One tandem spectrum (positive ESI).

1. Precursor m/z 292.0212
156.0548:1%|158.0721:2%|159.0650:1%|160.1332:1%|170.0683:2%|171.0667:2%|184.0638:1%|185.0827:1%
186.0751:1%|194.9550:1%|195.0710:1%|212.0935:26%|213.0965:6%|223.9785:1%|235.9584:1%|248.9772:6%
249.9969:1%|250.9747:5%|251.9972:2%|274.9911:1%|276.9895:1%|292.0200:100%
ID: C11H10BrN5, seen as [M+H]+; assigned to brimonidine, Brc1c(NC2=NCCN2)ccc2nccnc12. Class: Diazanaphthalenes. (p = 1.00). Elutes at 2.7 min.
Structure candidates for C11H10BrN5 [M+H]+, most likely first: brimonidine, Brc1c(NC2=NCCN2)ccc2nccnc12 1.00 | other 0.00

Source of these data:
Mass spectrometer: maXis
Preparation in this study: Compounds in DMSO at 10 mM, pooled from plate wells, analysed by LC-MS/MS on a maXis qTOF.
Extract: DMSO
Run type: standard
Material: pooled drug library compounds in DMSO
Source collection: NIH clinical collection plate
Data set: FDA(Selleckchemicals) NIHcollectionIandII
MassIVE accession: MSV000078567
